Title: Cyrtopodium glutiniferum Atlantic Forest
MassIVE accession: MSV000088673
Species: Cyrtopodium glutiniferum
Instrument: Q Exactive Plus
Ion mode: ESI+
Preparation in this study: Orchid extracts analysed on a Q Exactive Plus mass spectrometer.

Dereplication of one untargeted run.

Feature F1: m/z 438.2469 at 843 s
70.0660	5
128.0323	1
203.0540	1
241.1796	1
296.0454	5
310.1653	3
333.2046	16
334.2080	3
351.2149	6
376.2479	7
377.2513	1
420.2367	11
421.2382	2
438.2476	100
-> Likely formula C21H37NO7 ([M+Na]+, ion C21H37NNaO7+). (p = 0.95).
Assigned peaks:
- 70.0660 C4H8N+
- 128.0323 C3H7NNaO3+
- 203.0540 C6H12NaO6+
- 241.1796 C12H26NaO3+
- 333.2046 C18H30NaO4+
- 376.2479 C20H35NNaO4+
- 420.2367 C21H35NNaO6+
- 438.2476 C21H37NNaO7+ precursor

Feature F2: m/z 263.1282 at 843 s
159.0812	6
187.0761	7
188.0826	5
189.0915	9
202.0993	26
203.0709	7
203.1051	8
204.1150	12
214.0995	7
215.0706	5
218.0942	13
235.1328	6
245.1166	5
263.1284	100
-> Ion formula C15H19O4+; adduct and structure open. (p = 1.00).
Assigned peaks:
- 159.0812 C11H11O+
- 187.0761 C12H11O2+
- 189.0915 C12H13O2+
- 202.0993 C13H14O2+•
- 203.0709 C12H11O3+
- 204.1150 C13H16O2+•
- 214.0995 C14H14O2+•
- 215.0706 C13H11O3+
- 218.0942 C13H14O3+•
- 263.1284 C15H19O4+ precursor

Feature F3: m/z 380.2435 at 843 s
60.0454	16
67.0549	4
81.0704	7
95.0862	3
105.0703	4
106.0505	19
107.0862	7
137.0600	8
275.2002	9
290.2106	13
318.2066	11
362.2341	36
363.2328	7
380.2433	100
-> Ion formula C21H34NO5+; adduct and structure open. (p = 0.99).
Assigned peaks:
- 60.0454 C2H6NO+
- 67.0549 C5H7+
- 81.0704 C6H9+
- 95.0862 C7H11+
- 105.0703 C8H9+
- 106.0505 C3H8NO3+
- 107.0862 C8H11+
- 137.0600 C8H9O2+
- 362.2341 C21H32NO4+
- 380.2433 C21H34NO5+ precursor

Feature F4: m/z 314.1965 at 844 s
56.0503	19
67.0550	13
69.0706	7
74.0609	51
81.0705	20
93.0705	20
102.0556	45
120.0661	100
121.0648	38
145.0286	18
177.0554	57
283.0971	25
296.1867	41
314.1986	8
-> Ion formula C16H28NO5+; adduct and structure open. (p = 0.99).
Assigned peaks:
- 56.0503 C3H6N+
- 67.0550 C5H7+
- 69.0706 C5H9+
- 74.0609 C3H8NO+
- 81.0705 C6H9+
- 93.0705 C7H9+
- 102.0556 C4H8NO2+
- 120.0661 C4H10NO3+
- 121.0648 C8H9O+
- 145.0286 C9H5O2+
- 296.1867 C16H26NO4+
- 314.1986 C16H28NO5+ precursor

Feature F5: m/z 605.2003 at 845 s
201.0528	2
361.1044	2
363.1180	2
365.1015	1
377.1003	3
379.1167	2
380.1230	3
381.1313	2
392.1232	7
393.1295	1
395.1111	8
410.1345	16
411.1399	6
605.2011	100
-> Likely formula C31H34O11 ([M+Na]+, ion C31H34NaO11+). Class: 2-arylbenzofuran flavonoids. (p = 0.99).
Assigned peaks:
- 201.0528 C10H10NaO3+
- 365.1015 C19H18NaO6+
- 379.1167 C20H20NaO6+
- 395.1111 C20H20NaO7+
- 410.1345 C21H23NaO7+•
- 605.2011 C31H34NaO11+ precursor
Structure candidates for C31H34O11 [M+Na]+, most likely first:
- COc1cc(C(=O)C(CO)Oc2c(OC)cc(C3Oc4c(OC)cc(C=CCO)cc4C3CO)cc2OC)ccc1O (in silico) (0.18)
- other (0.82)

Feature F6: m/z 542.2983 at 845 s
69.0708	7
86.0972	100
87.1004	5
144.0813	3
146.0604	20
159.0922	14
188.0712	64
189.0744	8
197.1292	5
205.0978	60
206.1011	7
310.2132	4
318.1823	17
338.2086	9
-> Likely formula C28H39N5O6 ([M+H]+, ion C28H40N5O6+). Class: Polypeptides. (p = 0.99).
Assigned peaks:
- 69.0708 C5H9+
- 86.0972 C5H12N+
- 146.0604 C9H8NO+
- 159.0922 C10H11N2+
- 188.0712 C11H10NO2+
- 197.1292 C10H17N2O2+
- 205.0978 C11H13N2O2+
- 318.1823 C17H24N3O3+
- 338.2086 C17H28N3O4+

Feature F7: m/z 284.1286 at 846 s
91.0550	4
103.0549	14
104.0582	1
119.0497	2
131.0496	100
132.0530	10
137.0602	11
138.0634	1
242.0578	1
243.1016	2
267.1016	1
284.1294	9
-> Ion formula C17H18NO3+; adduct and structure open. Class: Cinnamic acids and derivatives. (p = 1.00).
Assigned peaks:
- 103.0549 C8H7+
- 131.0496 C9H7O+
- 137.0602 C8H9O2+
- 284.1294 C17H18NO3+ precursor

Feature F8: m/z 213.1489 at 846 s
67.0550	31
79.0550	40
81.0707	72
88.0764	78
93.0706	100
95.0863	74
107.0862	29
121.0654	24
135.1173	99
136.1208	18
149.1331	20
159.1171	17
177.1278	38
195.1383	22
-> Likely formula C12H20O3 ([M+H]+, ion C12H21O3+). (p = 0.92).
Assigned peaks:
- 67.0550 C5H7+
- 79.0550 C6H7+
- 81.0707 C6H9+
- 93.0706 C7H9+
- 95.0863 C7H11+
- 107.0862 C8H11+
- 135.1173 C10H15+
- 149.1331 C11H17+
- 159.1171 C12H15+
- 177.1278 C12H17O+
- 195.1383 C12H19O2+

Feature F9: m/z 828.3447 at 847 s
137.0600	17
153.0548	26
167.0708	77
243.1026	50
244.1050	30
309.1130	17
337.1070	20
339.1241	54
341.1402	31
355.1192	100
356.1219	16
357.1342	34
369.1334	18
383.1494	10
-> Ion formula C42H54NO16+; adduct and structure open. (p = 0.99).
Assigned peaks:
- 137.0600 C8H9O2+
- 153.0548 C8H9O3+
- 167.0708 C9H11O3+
- 243.1026 C15H15O3+
- 244.1050 C7H18NO8+
- 309.1130 C19H17O4+
- 339.1241 C20H19O5+
- 341.1402 C20H21O5+
- 355.1192 C20H19O6+
- 357.1342 C20H21O6+

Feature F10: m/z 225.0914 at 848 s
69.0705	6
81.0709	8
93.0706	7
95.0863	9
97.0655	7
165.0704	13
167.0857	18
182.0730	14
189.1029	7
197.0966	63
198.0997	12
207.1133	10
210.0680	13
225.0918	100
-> Ion formula C15H13O2+; adduct and structure open. (p = 1.00).
Assigned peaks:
- 93.0706 C7H9+
- 165.0704 C13H9+
- 167.0857 C13H11+
- 182.0730 C13H10O+•
- 197.0966 C14H13O+
- 210.0680 C14H10O2+•
- 225.0918 C15H13O2+ precursor

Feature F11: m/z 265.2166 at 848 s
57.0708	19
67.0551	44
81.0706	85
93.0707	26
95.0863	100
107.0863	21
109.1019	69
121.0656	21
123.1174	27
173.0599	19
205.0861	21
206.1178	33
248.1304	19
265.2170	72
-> Ion formula C17H29O2+; adduct and structure open. (p = 1.00).
Assigned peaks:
- 57.0708 C4H9+
- 67.0551 C5H7+
- 81.0706 C6H9+
- 93.0707 C7H9+
- 95.0863 C7H11+
- 107.0863 C8H11+
- 109.1019 C8H13+
- 121.0656 C8H9O+
- 123.1174 C9H15+
- 265.2170 C17H29O2+ precursor

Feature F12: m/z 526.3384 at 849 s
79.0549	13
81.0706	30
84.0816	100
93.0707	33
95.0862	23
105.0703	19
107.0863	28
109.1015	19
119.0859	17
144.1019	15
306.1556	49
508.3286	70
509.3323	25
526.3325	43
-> Tentative composition C28H48NO8+. (p = 0.89).
Assigned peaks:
- 79.0549 C6H7+
- 81.0706 C6H9+
- 84.0816 C5H10N+
- 93.0707 C7H9+
- 95.0862 C7H11+
- 105.0703 C8H9+
- 107.0863 C8H11+
- 109.1015 C8H13+
- 119.0859 C9H11+
- 144.1019 C7H14NO2+
- 306.1556 C13H24NO7+
- 508.3286 C28H46NO7+

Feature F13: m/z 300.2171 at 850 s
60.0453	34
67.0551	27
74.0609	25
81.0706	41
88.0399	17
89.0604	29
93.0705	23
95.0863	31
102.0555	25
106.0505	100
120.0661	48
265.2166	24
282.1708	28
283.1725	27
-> Likely formula C16H29NO4 ([M+H]+, ion C16H30NO4+). Class: Carboxylic acids and derivatives. (p = 0.93).
Assigned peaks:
- 60.0453 C2H6NO+
- 67.0551 C5H7+
- 74.0609 C3H8NO+
- 81.0706 C6H9+
- 88.0399 C3H6NO2+
- 93.0705 C7H9+
- 95.0863 C7H11+
- 102.0555 C4H8NO2+
- 106.0505 C3H8NO3+
- 120.0661 C4H10NO3+

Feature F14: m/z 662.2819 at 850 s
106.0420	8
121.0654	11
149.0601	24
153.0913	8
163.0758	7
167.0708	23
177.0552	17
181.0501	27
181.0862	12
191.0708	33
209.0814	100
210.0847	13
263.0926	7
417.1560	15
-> Likely formula C33H40O13 ([M+NH4]+, ion C33H44NO13+). (p = 0.99).
Assigned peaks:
- 121.0654 C8H9O+
- 149.0601 C9H9O2+
- 153.0913 C9H13O2+
- 163.0758 C10H11O2+
- 167.0708 C9H11O3+
- 177.0552 C10H9O3+
- 181.0501 C9H9O4+
- 181.0862 C10H13O3+
- 191.0708 C11H11O3+
- 209.0814 C11H13O4+
- 263.0926 C14H15O5+
- 417.1560 C22H25O8+

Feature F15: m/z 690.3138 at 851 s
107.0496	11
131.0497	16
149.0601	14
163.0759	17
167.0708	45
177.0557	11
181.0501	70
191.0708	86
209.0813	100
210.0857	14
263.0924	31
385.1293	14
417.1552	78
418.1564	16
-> Likely formula C35H44O13 ([M+NH4]+, ion C35H48NO13+). (p = 0.99).
Assigned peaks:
- 107.0496 C7H7O+
- 131.0497 C9H7O+
- 149.0601 C9H9O2+
- 163.0759 C10H11O2+
- 167.0708 C9H11O3+
- 177.0557 C10H9O3+
- 181.0501 C9H9O4+
- 191.0708 C11H11O3+
- 209.0813 C11H13O4+
- 263.0924 C14H15O5+
- 385.1293 C21H21O7+

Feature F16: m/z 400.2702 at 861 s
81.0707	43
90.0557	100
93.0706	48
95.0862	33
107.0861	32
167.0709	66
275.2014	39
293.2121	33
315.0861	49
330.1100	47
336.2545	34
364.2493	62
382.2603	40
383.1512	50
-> Ion formula C21H38NO6+; adduct and structure open. (p = 0.94).
Assigned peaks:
- 81.0707 C6H9+
- 90.0557 C3H8NO2+
- 93.0706 C7H9+
- 95.0862 C7H11+
- 107.0861 C8H11+
- 167.0709 C9H11O3+
- 275.2014 C18H27O2+
- 293.2121 C18H29O3+
- 336.2545 C20H34NO3+
- 364.2493 C21H34NO4+
- 382.2603 C21H36NO5+

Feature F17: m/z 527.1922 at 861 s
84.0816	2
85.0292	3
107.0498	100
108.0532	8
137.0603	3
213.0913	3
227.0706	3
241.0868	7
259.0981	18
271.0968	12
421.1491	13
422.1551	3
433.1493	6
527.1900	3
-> Likely formula C28H30O10 ([M+H]+, ion C28H31O10+). Class: Stilbenes. (p = 0.99).
Assigned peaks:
- 107.0498 C7H7O+
- 241.0868 C15H13O3+
- 259.0981 C15H15O4+
- 527.1900 C28H31O10+ precursor

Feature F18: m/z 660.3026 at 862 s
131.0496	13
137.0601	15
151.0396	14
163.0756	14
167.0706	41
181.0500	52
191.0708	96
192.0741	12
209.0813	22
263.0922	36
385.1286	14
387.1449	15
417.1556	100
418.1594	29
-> Likely formula C34H42O12 ([M+NH4]+, ion C34H46NO12+). Class: Furanoid lignans. (p = 0.99).
Assigned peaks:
- 131.0496 C9H7O+
- 137.0601 C8H9O2+
- 151.0396 C8H7O3+
- 163.0756 C10H11O2+
- 167.0706 C9H11O3+
- 181.0500 C9H9O4+
- 191.0708 C11H11O3+
- 209.0813 C11H13O4+
- 263.0922 C14H15O5+
- 387.1449 C21H23O7+
- 417.1556 C22H25O8+
Structure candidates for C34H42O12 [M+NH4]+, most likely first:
- CCOC(c1ccc(O)c(OC)c1)C(CO)Oc1c(OC)cc(C2OCC3C(c4cc(OC)c(O)c(OC)c4)OCC23)cc1OC (in silico) (0.10)
- other (0.90)

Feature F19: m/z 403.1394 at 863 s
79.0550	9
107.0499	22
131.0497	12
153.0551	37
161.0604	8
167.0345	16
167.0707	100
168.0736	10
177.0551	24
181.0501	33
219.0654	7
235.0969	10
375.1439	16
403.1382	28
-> Ion formula C21H23O8+; adduct and structure open. (p = 1.00).
Assigned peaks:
- 79.0550 C6H7+
- 107.0499 C7H7O+
- 131.0497 C9H7O+
- 153.0551 C8H9O3+
- 161.0604 C10H9O2+
- 167.0345 C8H7O4+
- 167.0707 C9H11O3+
- 177.0551 C10H9O3+
- 181.0501 C9H9O4+
- 219.0654 C12H11O4+
- 235.0969 C13H15O4+
- 403.1382 C21H23O8+ precursor

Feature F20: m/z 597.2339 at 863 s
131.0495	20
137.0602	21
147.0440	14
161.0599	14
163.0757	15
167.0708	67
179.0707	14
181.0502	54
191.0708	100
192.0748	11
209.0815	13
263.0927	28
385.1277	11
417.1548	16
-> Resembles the [M+H]+ spectrum of HDPP-syringaresinol (COc1cc(C(=O)C(CO)Oc2c(OC)cc(C3OCC4C(c5cc(OC)c(O)c(OC)c5)OCC34)cc2OC)cc(OC)c1O, m/z 643.2385); the precursor differs by -CH2O2. Formula C32H36O11, [M+H]+. The link is tentative.
Assigned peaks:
- 131.0495 C9H7O+
- 137.0602 C8H9O2+
- 161.0599 C10H9O2+
- 163.0757 C10H11O2+
- 167.0708 C9H11O3+
- 179.0707 C10H11O3+
- 181.0502 C9H9O4+
- 191.0708 C11H11O3+
- 209.0815 C11H13O4+
- 263.0927 C14H15O5+
